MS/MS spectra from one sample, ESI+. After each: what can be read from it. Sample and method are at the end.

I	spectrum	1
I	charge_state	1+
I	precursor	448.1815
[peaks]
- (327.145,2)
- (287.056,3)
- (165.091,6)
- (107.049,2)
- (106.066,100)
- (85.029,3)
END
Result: Ion C19H30NO11+, likely [M+H]+ of C19H29NO11; structure open. Class: Organooxygen compounds. Confidence 0.99. CE 27.5.
Ranked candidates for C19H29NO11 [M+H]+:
  Nc1ccccc1COC1OC(CO)C(OC2OC(CO)C(O)C(O)C2O)C(O)C1O (in silico): 8%
  Nc1ccccc1COC1OC(COC2OC(CO)C(O)C(O)C2O)C(O)C(O)C1O (in silico): 5%
  something else: 87%
Peak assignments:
  106.066 C7H8N+
  165.091 C10H13O2+

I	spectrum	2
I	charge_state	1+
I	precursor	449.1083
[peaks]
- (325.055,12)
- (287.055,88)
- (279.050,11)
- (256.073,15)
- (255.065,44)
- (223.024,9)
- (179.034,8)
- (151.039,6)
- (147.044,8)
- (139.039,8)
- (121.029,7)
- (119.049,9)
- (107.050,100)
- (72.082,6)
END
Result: Ion formula C21H21O11+; adduct and structure open. Confidence 0.99. CE 27.5.
Peak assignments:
  107.050 C7H7O+
  119.049 C8H7O+
  121.029 C7H5O2+
  139.039 C7H7O3+
  147.044 C9H7O2+
  151.039 C8H7O3+
  179.034 C9H7O4+
  223.024 C10H7O6+
  255.065 C15H11O4+
  256.073 C15H12O4+•
  287.055 C15H11O6+

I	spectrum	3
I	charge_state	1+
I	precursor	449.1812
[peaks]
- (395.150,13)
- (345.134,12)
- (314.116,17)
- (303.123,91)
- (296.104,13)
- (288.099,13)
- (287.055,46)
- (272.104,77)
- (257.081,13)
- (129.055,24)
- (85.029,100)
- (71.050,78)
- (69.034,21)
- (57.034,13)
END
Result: Ion C23H29O9+, likely [M+H]+ of C23H28O9; structure open. Confidence 0.98. CE 27.5.
Peak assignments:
  57.034 C3H5O+
  69.034 C4H5O+
  71.050 C4H7O+
  85.029 C4H5O2+
  129.055 C6H9O3+
  257.081 C15H13O4+
  272.104 C16H16O4+•
  287.055 C15H11O6+
  288.099 C16H16O5+•
  296.104 C18H16O4+•
  303.123 C17H19O5+
  314.116 C18H18O5+•
  345.134 C19H21O6+
  395.150 C23H23O6+ (3 H2O lost)

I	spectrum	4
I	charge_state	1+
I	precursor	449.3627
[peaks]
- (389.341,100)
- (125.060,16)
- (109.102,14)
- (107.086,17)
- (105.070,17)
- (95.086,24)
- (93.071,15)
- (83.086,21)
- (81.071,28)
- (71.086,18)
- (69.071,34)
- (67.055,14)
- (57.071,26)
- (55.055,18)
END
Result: Ion formula C28H49O4+; adduct and structure open. Confidence 0.99. CE 27.5.
Peak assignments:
  55.055 C4H7+
  57.071 C4H9+
  67.055 C5H7+
  69.071 C5H9+
  71.086 C5H11+
  81.071 C6H9+
  83.086 C6H11+
  93.071 C7H9+
  95.086 C7H11+
  105.070 C8H9+
  107.086 C8H11+
  109.102 C8H13+
  125.060 C7H9O2+
  389.341 C26H45O2+ (C2H4O2 lost)

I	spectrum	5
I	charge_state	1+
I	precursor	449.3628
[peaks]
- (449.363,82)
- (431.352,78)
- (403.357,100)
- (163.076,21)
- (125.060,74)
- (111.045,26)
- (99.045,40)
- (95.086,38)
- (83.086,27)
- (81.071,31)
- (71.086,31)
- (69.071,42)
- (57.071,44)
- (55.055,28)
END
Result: Tentative composition C28H49O4+. Confidence 0.89. CE 27.5.
Peak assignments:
  55.055 C4H7+
  57.071 C4H9+
  69.071 C5H9+
  71.086 C5H11+
  81.071 C6H9+
  83.086 C6H11+
  95.086 C7H11+
  99.045 C5H7O2+
  111.045 C6H7O2+
  125.060 C7H9O2+
  163.076 C10H11O2+
  403.357 C27H47O2+ (CH2O2 lost)
  431.352 C28H47O3+ (H2O lost)
  449.363 precursor

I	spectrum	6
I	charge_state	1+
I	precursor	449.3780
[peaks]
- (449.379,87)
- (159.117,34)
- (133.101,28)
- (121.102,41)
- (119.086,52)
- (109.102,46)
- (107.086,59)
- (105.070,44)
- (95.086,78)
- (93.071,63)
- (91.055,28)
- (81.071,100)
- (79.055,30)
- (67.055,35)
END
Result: Precursor ion composition C32H49O+; no structure assigned. CE 27.5.
Peak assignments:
  67.055 C5H7+
  79.055 C6H7+
  81.071 C6H9+
  91.055 C7H7+
  93.071 C7H9+
  95.086 C7H11+
  105.070 C8H9+
  107.086 C8H11+
  109.102 C8H13+
  119.086 C9H11+
  121.102 C9H13+
  133.101 C10H13+
  159.117 C12H15+
  449.379 precursor

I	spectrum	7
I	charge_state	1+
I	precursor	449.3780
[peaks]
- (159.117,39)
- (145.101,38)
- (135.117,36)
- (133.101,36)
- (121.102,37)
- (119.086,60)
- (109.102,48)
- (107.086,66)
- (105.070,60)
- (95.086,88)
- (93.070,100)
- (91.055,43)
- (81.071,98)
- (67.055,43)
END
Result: Level 4: C32H49O+. CE 27.5.
Peak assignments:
  67.055 C5H7+
  81.071 C6H9+
  91.055 C7H7+
  93.070 C7H9+
  95.086 C7H11+
  105.070 C8H9+
  107.086 C8H11+
  109.102 C8H13+
  119.086 C9H11+
  121.102 C9H13+
  133.101 C10H13+
  135.117 C10H15+
  145.101 C11H13+
  159.117 C12H15+

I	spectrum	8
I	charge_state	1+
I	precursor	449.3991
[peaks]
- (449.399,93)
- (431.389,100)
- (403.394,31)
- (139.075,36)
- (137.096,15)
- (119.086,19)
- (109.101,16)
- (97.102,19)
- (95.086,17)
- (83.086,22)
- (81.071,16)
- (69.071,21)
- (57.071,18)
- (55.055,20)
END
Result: Ion formula C29H53O3+; adduct and structure open. Confidence 0.91. CE 27.5.
Peak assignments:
  55.055 C4H7+
  57.071 C4H9+
  69.071 C5H9+
  81.071 C6H9+
  83.086 C6H11+
  95.086 C7H11+
  97.102 C7H13+
  109.101 C8H13+
  119.086 C9H11+
  137.096 C9H13O+
  139.075 C8H11O2+
  403.394 C28H51O+ (CH2O2 lost)
  431.389 C29H51O2+ (H2O lost)
  449.399 precursor

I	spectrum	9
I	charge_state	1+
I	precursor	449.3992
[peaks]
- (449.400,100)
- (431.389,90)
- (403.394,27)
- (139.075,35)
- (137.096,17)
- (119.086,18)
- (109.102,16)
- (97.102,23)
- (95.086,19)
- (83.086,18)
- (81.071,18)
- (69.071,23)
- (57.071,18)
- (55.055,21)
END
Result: Ion formula C29H53O3+; adduct and structure open. Confidence 0.91. CE 27.5.
Peak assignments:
  55.055 C4H7+
  57.071 C4H9+
  69.071 C5H9+
  81.071 C6H9+
  83.086 C6H11+
  95.086 C7H11+
  97.102 C7H13+
  109.102 C8H13+
  119.086 C9H11+
  137.096 C9H13O+
  139.075 C8H11O2+
  403.394 C28H51O+ (CH2O2 lost)
  431.389 C29H51O2+ (H2O lost)
  449.400 precursor

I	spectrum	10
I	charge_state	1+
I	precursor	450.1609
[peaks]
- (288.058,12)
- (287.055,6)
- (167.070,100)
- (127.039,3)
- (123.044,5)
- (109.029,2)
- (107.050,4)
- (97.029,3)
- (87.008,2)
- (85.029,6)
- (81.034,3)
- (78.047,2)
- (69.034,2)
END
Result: Ion C18H28NO12+, likely [M+NH4]+ of C18H24O12; structure open. Confidence 0.98. CE 27.5.
Peak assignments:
  85.029 C4H5O2+
  107.050 C7H7O+
  123.044 C7H7O2+
  167.070 C9H11O3+
  287.055 C15H11O6+

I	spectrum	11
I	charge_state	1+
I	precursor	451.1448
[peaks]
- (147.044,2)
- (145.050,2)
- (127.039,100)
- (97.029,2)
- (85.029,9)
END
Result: Ion formula C18H27O13+; adduct and structure open. Confidence 1.00. CE 27.5.
Peak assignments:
  85.029 C4H5O2+
  127.039 C6H7O3+

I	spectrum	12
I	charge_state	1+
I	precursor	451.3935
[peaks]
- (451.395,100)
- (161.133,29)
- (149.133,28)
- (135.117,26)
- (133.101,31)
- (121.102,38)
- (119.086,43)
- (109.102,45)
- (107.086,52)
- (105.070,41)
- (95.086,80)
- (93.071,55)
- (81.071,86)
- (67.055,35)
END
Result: Ion formula C32H51O+; adduct and structure open. Confidence 0.96. CE 27.5.
Peak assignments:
  67.055 C5H7+
  81.071 C6H9+
  93.071 C7H9+
  95.086 C7H11+
  105.070 C8H9+
  107.086 C8H11+
  109.102 C8H13+
  119.086 C9H11+
  121.102 C9H13+
  133.101 C10H13+
  135.117 C10H15+
  149.133 C11H17+
  161.133 C12H17+
  451.395 precursor

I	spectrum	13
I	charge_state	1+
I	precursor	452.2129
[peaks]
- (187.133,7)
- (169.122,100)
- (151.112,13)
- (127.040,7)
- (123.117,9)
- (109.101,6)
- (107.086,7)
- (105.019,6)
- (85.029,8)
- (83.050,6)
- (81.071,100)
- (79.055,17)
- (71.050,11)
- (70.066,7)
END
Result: Ion C19H34NO11+, likely [M+NH4]+ of C19H30O11; structure open. Confidence 0.98. CE 27.5.
Peak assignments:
  71.050 C4H7O+
  79.055 C6H7+
  81.071 C6H9+
  83.050 C5H7O+
  85.029 C4H5O2+
  105.019 C3H5O4+
  107.086 C8H11+
  109.101 C8H13+
  123.117 C9H15+
  127.040 C6H7O3+
  151.112 C10H15O+
  169.122 C10H17O2+
  187.133 C10H19O3+

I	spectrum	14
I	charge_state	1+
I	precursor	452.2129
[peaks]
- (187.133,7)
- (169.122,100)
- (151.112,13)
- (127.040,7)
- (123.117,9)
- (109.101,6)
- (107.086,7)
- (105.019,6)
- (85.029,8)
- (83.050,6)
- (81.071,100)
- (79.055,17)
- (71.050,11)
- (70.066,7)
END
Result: Ion C19H34NO11+, likely [M+NH4]+ of C19H30O11; structure open. Confidence 0.98. CE 27.5.
Peak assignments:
  71.050 C4H7O+
  79.055 C6H7+
  81.071 C6H9+
  83.050 C5H7O+
  85.029 C4H5O2+
  105.019 C3H5O4+
  107.086 C8H11+
  109.101 C8H13+
  123.117 C9H15+
  127.040 C6H7O3+
  151.112 C10H15O+
  169.122 C10H17O2+
  187.133 C10H19O3+

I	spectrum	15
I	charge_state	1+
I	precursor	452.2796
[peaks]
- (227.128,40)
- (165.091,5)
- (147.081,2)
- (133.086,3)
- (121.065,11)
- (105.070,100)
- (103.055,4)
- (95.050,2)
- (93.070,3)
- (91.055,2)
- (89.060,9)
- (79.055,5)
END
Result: Formula only (level 4): C28H37NO4, [M+H]+. CE 27.5.
Peak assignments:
  79.055 C6H7+
  105.070 C8H9+
  121.065 C8H9O+
  165.091 C10H13O2+
  227.128 C12H19O4+

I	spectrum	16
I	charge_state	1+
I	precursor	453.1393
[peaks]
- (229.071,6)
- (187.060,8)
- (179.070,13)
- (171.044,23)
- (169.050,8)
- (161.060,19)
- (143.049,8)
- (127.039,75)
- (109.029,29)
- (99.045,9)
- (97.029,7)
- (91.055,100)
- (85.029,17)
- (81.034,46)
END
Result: Ion formula C21H25O11+; adduct and structure open. Confidence 0.99. CE 27.5.
Peak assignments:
  81.034 C5H5O+
  85.029 C4H5O2+
  91.055 C7H7+
  97.029 C5H5O2+
  99.045 C5H7O2+
  109.029 C6H5O2+
  127.039 C6H7O3+
  143.049 C10H7O+
  161.060 C10H9O2+
  169.050 C8H9O4+
  171.044 C11H7O2+
  179.070 C10H11O3+
  187.060 C8H11O5+
  229.071 C10H13O6+

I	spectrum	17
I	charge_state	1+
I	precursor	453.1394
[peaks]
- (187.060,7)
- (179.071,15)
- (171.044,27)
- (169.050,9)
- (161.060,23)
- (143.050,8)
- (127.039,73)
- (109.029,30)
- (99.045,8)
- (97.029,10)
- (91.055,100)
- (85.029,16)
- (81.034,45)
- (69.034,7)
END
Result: Ion formula C21H25O11+; adduct and structure open. Confidence 0.99. CE 27.5.
Peak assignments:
  69.034 C4H5O+
  81.034 C5H5O+
  85.029 C4H5O2+
  91.055 C7H7+
  97.029 C5H5O2+
  99.045 C5H7O2+
  109.029 C6H5O2+
  127.039 C6H7O3+
  143.050 C10H7O+
  161.060 C10H9O2+
  169.050 C8H9O4+
  171.044 C11H7O2+
  179.071 C10H11O3+
  187.060 C8H11O5+

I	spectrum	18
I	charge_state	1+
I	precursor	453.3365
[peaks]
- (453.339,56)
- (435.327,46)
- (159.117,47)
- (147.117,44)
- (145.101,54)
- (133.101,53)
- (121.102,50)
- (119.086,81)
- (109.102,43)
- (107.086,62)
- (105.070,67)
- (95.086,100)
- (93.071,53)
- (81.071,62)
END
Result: Ion formula C30H45O3+; adduct and structure open. Confidence 1.00. CE 27.5.
Peak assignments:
  81.071 C6H9+
  93.071 C7H9+
  95.086 C7H11+
  105.070 C8H9+
  107.086 C8H11+
  109.102 C8H13+
  119.086 C9H11+
  121.102 C9H13+
  133.101 C10H13+
  145.101 C11H13+
  147.117 C11H15+
  159.117 C12H15+
  435.327 C30H43O2+ (H2O lost)
  453.339 precursor

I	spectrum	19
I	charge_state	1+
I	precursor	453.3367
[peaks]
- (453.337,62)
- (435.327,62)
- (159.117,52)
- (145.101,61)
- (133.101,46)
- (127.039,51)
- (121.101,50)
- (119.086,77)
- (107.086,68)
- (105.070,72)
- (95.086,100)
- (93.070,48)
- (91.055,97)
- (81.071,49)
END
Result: Ion formula C30H45O3+; adduct and structure open. Confidence 1.00. CE 27.5.
Peak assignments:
  81.071 C6H9+
  91.055 C7H7+
  93.070 C7H9+
  95.086 C7H11+
  105.070 C8H9+
  107.086 C8H11+
  119.086 C9H11+
  121.101 C9H13+
  127.039 C6H7O3+
  133.101 C10H13+
  145.101 C11H13+
  159.117 C12H15+
  435.327 C30H43O2+ (H2O lost)
  453.337 precursor

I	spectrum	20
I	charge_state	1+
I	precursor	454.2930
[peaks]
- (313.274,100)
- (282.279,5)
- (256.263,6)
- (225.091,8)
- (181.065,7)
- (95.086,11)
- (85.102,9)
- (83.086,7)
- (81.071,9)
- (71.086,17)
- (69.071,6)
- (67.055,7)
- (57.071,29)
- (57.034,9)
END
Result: LPE 16:0, C21H44NO7P, [M+H]+; lysophosphatidylethanolamine by its class-specific fragments. CE 27.5.
Peak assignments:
  57.034 C3H5O+
  57.071 C4H9+
  67.055 C5H7+
  69.071 C5H9+
  71.086 C5H11+
  81.071 C6H9+
  83.086 C6H11+
  85.102 C6H13+
  95.086 C7H11+
  181.065 C13H9O+
  282.279 C18H36NO+
  313.274 C19H37O3+

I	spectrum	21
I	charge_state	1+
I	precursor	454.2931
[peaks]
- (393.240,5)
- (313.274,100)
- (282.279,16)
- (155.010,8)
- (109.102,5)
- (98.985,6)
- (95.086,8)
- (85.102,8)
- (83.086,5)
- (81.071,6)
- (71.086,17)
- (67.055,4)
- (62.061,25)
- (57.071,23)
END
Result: Level 3: LPE 16:0 | C21H44NO7P | [M+H]+. CE 27.5.
Peak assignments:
  57.071 C4H9+
  62.061 C2H8NO+
  67.055 C5H7+
  71.086 C5H11+
  81.071 C6H9+
  83.086 C6H11+
  85.102 C6H13+
  95.086 C7H11+
  98.985 H4O4P+
  109.102 C8H13+
  155.010 C3H8O5P+
  282.279 C18H36NO+
  313.274 C19H37O3+

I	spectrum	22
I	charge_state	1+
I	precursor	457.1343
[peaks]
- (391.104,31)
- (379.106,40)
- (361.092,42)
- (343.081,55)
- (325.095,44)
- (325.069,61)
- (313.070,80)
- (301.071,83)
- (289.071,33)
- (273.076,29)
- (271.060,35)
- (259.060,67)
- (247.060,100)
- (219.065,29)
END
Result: Ion formula C20H25O12+; adduct and structure open. Confidence 0.99. CE 27.5.
Peak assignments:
  219.065 C12H11O4+
  247.060 C13H11O5+
  259.060 C14H11O5+
  273.076 C15H13O5+
  289.071 C15H13O6+
  343.081 C18H15O7+
  361.092 C18H17O8+ (C2H8O4 lost)
  391.104 C19H19O9+ (CH6O3 lost)

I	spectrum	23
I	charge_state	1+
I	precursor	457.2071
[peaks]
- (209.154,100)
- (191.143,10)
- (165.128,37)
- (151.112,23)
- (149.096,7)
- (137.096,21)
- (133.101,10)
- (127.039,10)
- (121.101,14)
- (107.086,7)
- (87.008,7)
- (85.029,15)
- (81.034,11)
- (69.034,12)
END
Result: Ion formula C22H33O10+; adduct and structure open. Class: Fatty Acyls. Confidence 0.99. CE 27.5.
Peak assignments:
  69.034 C4H5O+
  81.034 C5H5O+
  85.029 C4H5O2+
  87.008 C3H3O3+
  107.086 C8H11+
  121.101 C9H13+
  127.039 C6H7O3+
  133.101 C10H13+
  137.096 C9H13O+
  149.096 C10H13O+
  151.112 C10H15O+
  165.128 C11H17O+
  191.143 C13H19O+
  209.154 C13H21O2+

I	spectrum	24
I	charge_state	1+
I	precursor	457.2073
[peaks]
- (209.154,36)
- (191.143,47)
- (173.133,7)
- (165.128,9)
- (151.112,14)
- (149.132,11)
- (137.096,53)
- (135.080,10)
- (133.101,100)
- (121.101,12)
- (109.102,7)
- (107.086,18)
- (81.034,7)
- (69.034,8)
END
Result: Ion formula C22H33O10+; adduct and structure open. Class: Fatty Acyls. Confidence 1.00. CE 27.5.
Peak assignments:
  69.034 C4H5O+
  81.034 C5H5O+
  107.086 C8H11+
  109.102 C8H13+
  121.101 C9H13+
  133.101 C10H13+
  135.080 C9H11O+
  137.096 C9H13O+
  149.132 C11H17+
  151.112 C10H15O+
  165.128 C11H17O+
  173.133 C13H17+
  191.143 C13H19O+
  209.154 C13H21O2+

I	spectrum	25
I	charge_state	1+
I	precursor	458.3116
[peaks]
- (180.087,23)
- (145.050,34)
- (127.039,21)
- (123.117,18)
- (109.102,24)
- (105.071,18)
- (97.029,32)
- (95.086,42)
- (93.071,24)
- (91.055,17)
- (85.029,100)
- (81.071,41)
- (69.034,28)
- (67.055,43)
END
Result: Ion formula C24H44NO7+; adduct and structure open. Confidence 1.00. CE 27.5.
Peak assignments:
  67.055 C5H7+
  69.034 C4H5O+
  81.071 C6H9+
  85.029 C4H5O2+
  91.055 C7H7+
  93.071 C7H9+
  95.086 C7H11+
  97.029 C5H5O2+
  105.071 C8H9+
  109.102 C8H13+
  123.117 C9H15+
  127.039 C6H7O3+
  145.050 C6H9O4+
  180.087 C6H14NO5+

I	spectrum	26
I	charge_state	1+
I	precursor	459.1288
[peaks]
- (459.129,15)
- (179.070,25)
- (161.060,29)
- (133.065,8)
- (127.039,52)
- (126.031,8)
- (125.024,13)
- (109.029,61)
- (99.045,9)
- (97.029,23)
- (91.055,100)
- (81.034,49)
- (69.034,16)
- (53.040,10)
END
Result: Ion formula C23H23O10+; adduct and structure open. Confidence 0.94. CE 27.5.
Peak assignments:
  53.040 C4H5+
  69.034 C4H5O+
  81.034 C5H5O+
  91.055 C7H7+
  97.029 C5H5O2+
  99.045 C5H7O2+
  109.029 C6H5O2+
  125.024 C6H5O3+
  127.039 C6H7O3+
  133.065 C9H9O+
  161.060 C10H9O2+
  179.070 C10H11O3+
  459.129 precursor

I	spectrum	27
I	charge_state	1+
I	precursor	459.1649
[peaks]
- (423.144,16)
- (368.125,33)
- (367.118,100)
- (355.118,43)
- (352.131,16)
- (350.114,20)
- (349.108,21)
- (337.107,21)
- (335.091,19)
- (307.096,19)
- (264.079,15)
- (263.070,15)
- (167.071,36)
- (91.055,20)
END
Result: Ion formula C24H27O9+; adduct and structure open. Confidence 0.92. CE 27.5.
Peak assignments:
  91.055 C7H7+
  167.071 C9H11O3+
  263.070 C17H11O3+
  264.079 C17H12O3+•
  337.107 C20H17O5+
  349.108 C21H17O5+
  352.131 C21H20O5+•
  355.118 C20H19O6+
  367.118 C21H19O6+ (C3H8O3 lost)
  368.125 C21H20O6+•

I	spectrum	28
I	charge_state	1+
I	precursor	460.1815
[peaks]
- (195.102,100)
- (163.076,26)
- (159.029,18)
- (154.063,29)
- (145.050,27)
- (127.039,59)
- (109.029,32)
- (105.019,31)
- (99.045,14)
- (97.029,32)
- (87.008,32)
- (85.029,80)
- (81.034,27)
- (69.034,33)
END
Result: Ion C20H30NO11+, likely [M+NH4]+ of C20H26O11; structure open. Confidence 1.00. CE 27.5.
Ranked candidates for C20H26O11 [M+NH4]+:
  C=CCc1cc(OC)c(OC2OC(COC(=O)CC(=O)O)C(O)C(O)C2O)c(OC)c1 (in silico): 11%
  something else: 89%
Peak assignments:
  69.034 C4H5O+
  81.034 C5H5O+
  85.029 C4H5O2+
  87.008 C3H3O3+
  97.029 C5H5O2+
  99.045 C5H7O2+
  105.019 C3H5O4+
  109.029 C6H5O2+
  127.039 C6H7O3+
  145.050 C6H9O4+
  154.063 C8H10O3+•
  159.029 C6H7O5+
  163.076 C10H11O2+
  195.102 C11H15O3+

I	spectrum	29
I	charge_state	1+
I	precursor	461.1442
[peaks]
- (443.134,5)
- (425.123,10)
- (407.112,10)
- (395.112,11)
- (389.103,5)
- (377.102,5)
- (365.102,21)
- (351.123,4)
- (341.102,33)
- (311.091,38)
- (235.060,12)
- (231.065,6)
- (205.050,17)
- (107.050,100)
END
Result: Ion C23H25O10+, likely [M+H]+ of C23H24O10; structure open. Confidence 1.00. CE 27.5.
Peak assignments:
  107.050 C7H7O+
  205.050 C11H9O4+
  231.065 C13H11O4+
  235.060 C12H11O5+
  311.091 C18H15O5+
  341.102 C19H17O6+
  365.102 C21H17O6+ (C2H8O4 lost)
  377.102 C22H17O6+ (CH8O4 lost)
  389.103 C23H17O6+ (H8O4 lost)
  395.112 C22H19O7+ (CH6O3 lost)
  407.112 C23H19O7+ (3 H2O lost)
  443.134 C23H23O9+ (H2O lost)

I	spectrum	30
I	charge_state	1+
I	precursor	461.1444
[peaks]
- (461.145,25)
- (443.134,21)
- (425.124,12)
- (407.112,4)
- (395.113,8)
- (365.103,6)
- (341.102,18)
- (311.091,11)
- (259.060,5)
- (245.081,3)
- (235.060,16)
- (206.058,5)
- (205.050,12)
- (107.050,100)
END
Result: Ion formula C23H25O10+; adduct and structure open. Confidence 1.00. CE 27.5.
Peak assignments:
  107.050 C7H7O+
  205.050 C11H9O4+
  235.060 C12H11O5+
  259.060 C14H11O5+
  311.091 C18H15O5+
  341.102 C19H17O6+
  365.103 C21H17O6+ (C2H8O4 lost)
  395.113 C22H19O7+ (CH6O3 lost)
  425.124 C23H21O8+ (2 H2O lost)
  443.134 C23H23O9+ (H2O lost)
  461.145 precursor

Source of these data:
Study organism: Arundina graminifolia
Acquired on: Q Exactive
Dataset: Reference metabolome of Arundina graminifolia, several tissues, redundant spectra removed
